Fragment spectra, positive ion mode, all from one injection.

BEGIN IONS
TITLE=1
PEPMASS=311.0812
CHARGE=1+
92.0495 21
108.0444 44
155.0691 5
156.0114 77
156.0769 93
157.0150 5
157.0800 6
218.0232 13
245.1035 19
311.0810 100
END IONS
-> Level 2: Sulfadimethoxine | C12H14N4O4S | [M+H]+ | Nc1ccc(S(=O)(=O)Nc2cc(OC)nc(OC)n2)cc1 Ambiguous: Sulfadoxine (COc1ncnc(NS(=O)(=O)c2ccc(N)cc2)c1OC) fits too. Compound class: Benzenoids / Benzene and substituted derivatives. RT 188 s.
Fragment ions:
- 311.0810 precursor
- 245.1035 C12H13N4O2+ (loss of H2O2S)
- 218.0232 C6H8N3O4S+ (loss of C6H7N)
- 156.0769 C6H10N3O2+
- 156.0114 C6H6NO2S+
- 108.0444 C6H6NO+
- 92.0495 C6H6N+

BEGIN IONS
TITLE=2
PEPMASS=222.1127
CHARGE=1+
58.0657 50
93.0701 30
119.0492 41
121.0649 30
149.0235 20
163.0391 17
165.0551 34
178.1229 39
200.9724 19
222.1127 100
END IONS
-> Composition C12H16NO3+; not identified further. RT 204 s.
Fragment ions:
- 222.1127 precursor
- 178.1229 C11H16NO+ (loss of CO2)
- 165.0551 C9H9O3+ (loss of C3H7N)
- 163.0391 C9H7O3+ (loss of C3H9N)
- 149.0235 C8H5O3+ (loss of C4H11N)
- 121.0649 C8H9O+
- 119.0492 C8H7O+
- 93.0701 C7H9+
- 58.0657 C3H8N+

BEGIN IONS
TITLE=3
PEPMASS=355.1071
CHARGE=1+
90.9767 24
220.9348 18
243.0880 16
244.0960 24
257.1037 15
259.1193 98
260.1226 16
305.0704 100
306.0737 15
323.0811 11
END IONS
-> C14H19N4O5S+; most likely C14H18N4O5S as [M+H]+. No structure assigned. RT 211 s.
Fragment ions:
- 323.0811 C13H15N4O4S+ (loss of CH4O)
- 305.0704 C13H13N4O3S+ (loss of CH6O2)
- 259.1193 C13H15N4O2+ (loss of CH4O3S)
- 257.1037 C13H13N4O2+ (loss of CH6O3S)
- 244.0960 C12H12N4O2+•
- 243.0880 C12H11N4O2+

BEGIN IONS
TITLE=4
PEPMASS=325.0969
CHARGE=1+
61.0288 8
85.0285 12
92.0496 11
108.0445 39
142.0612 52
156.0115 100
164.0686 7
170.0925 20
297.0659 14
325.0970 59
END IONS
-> C13H17N4O4S+; most likely C13H16N4O4S as [M+H]+. No structure assigned. Class: Benzene and substituted derivatives. RT 212 s.
Fragment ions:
- 325.0970 precursor
- 297.0659 C11H13N4O4S+ (loss of C2H4)
- 170.0925 C7H12N3O2+
- 156.0115 C6H6NO2S+
- 142.0612 C5H8N3O2+
- 108.0445 C6H6NO+
- 92.0496 C6H6N+
- 85.0285 C4H5O2+
- 61.0288 C2H5O2+
Ranked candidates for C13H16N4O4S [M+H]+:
- CCOc1nc(NS(=O)(=O)c2ccc(N)cc2)cc(OC)n1 (in silico) (0.09)
- CCOc1cc(NS(=O)(=O)c2ccc(N)cc2)nc(OC)n1 (in silico) (0.05)
- CCOc1cc(OC)nc(NS(=O)(=O)c2ccc(N)cc2)n1 (in silico) (0.03)
- other (0.83)

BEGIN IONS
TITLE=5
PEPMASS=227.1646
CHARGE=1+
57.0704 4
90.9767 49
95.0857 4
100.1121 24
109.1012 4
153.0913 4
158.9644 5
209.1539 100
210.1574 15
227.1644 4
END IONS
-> C13H23O3+; most likely C13H22O3 as [M+H]+. No structure assigned. RT 215 s.
Fragment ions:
- 227.1644 precursor
- 209.1539 C13H21O2+ (loss of H2O)
- 153.0913 C9H13O2+ (loss of C4H10O)
- 95.0857 C7H11+

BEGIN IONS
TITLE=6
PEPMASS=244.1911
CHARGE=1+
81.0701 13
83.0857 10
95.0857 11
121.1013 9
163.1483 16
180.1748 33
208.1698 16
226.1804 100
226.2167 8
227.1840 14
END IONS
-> C13H26NO3+; most likely C13H25NO3 as [M+H]+. No structure assigned. Class: Fatty Acyls. RT 217 s.
Fragment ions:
- 226.1804 C13H24NO2+ (loss of H2O)
- 208.1698 C13H22NO+ (loss of 2 H2O)
- 180.1748 C12H22N+ (loss of CH2O2 + H2O)
- 163.1483 C12H19+ (loss of CH7NO3)
- 121.1013 C9H13+
- 95.0857 C7H11+
- 83.0857 C6H11+
- 81.0701 C6H9+
Ranked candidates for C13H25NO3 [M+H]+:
- 13-amino-13-oxotridecanoic acid, NC(=O)CCCCCCCCCCCC(=O)O (in silico) (0.21)
- other (0.79)

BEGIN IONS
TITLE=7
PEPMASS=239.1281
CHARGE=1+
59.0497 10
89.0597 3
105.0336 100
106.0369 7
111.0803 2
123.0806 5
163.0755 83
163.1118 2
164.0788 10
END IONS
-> C13H19O4+; most likely C13H18O4 as [M+H]+. No structure assigned. RT 218 s.
Fragment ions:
- 163.0755 C10H11O2+ (loss of C3H8O2)
- 123.0806 C8H11O+
- 105.0336 C7H5O+
- 59.0497 C3H7O+
Ranked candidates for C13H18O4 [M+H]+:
- 2-[2-(2-methoxyethoxy)ethoxy]-1-phenylethanone, COCCOCCOCC(=O)c1ccccc1 (0.14)
- 1-(2-hydroxypropoxy)propan-2-yl benzoate, CC(O)COCC(C)OC(=O)c1ccccc1 (0.09)
- other (0.77)

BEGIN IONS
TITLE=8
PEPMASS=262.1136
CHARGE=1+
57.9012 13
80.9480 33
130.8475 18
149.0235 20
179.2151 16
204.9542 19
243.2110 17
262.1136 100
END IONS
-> Unassigned. RT 219 s.

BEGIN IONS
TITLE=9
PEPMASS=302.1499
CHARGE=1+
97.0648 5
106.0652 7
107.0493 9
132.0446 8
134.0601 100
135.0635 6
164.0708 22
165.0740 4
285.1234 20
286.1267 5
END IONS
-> C16H20N3O3+; most likely C16H16N2O3 as [M+NH4]+. No structure assigned. RT 221 s.
Fragment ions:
- 285.1234 C16H17N2O3+ (loss of NH3)
- 164.0708 C9H10NO2+
- 134.0601 C8H8NO+
- 132.0446 C8H6NO+
- 107.0493 C7H7O+
- 106.0652 C7H8N+
- 97.0648 C6H9O+
Ranked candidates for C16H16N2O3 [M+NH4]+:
- COC(=O)Nc1ccc(Cc2ccc(NC=O)cc2)cc1 (in silico) (0.19)
- other (0.81)

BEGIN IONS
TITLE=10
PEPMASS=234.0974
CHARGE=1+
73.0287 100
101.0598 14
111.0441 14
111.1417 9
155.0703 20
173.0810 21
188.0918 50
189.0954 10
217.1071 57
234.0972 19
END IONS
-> Composition C9H16NO6+; not identified further. RT 221 s.
Fragment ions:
- 234.0972 precursor
- 188.0918 C8H14NO4+ (loss of CH2O2)
- 173.0810 C8H13O4+ (loss of CH3NO2)
- 155.0703 C8H11O3+ (loss of CH5NO3)
- 111.0441 C6H7O2+
- 101.0598 C5H9O2+
- 73.0287 C3H5O2+
Ranked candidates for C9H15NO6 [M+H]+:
- 2-[bis(2-formyloxyethyl)amino]ethyl formate, O=COCCN(CCOC=O)CCOC=O (0.16)
- 2-[(1-carboxy-2-methylpropyl)amino]butanedioic acid, CC(C)C(NC(CC(=O)O)C(=O)O)C(=O)O (0.04)
- 2-[[(1S)-1-carboxyethyl]amino]hexanedioic acid, CC(NC(CCCC(=O)O)C(=O)O)C(=O)O (0.03)
- other (0.77)

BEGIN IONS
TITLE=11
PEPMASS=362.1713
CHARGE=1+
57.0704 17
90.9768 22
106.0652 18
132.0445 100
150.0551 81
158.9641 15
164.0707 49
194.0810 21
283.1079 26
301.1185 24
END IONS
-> C18H24N3O5+; most likely C18H20N2O5 as [M+NH4]+. No structure assigned. Class: Benzene and substituted derivatives. RT 221 s.
Fragment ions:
- 301.1185 C16H17N2O4+ (loss of C2H7NO)
- 283.1079 C16H15N2O3+ (loss of C2H9NO2)
- 194.0810 C10H12NO3+
- 164.0707 C9H10NO2+
- 150.0551 C8H8NO2+
- 132.0445 C8H6NO+
- 106.0652 C7H8N+
- 57.0704 C4H9+
Ranked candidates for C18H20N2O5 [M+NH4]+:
- COC(=O)Nc1ccc(Cc2ccc(NC(=O)OCCO)cc2)cc1 (in silico) (0.22)
- other (0.78)

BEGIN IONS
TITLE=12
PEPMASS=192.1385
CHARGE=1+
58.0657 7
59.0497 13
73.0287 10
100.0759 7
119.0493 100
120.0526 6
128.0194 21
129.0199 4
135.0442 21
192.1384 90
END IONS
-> Composition C12H18NO+; not identified further. Class: Benzene and substituted derivatives. RT 226 s.
Fragment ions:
- 192.1384 precursor
- 119.0493 C8H7O+ (loss of C4H11N)
- 100.0759 C5H10NO+ (loss of C7H8)
- 59.0497 C3H7O+
- 58.0657 C3H8N+

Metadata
Sample origin: Homo sapiens
MS platform: Q Exactive
Material: human milk
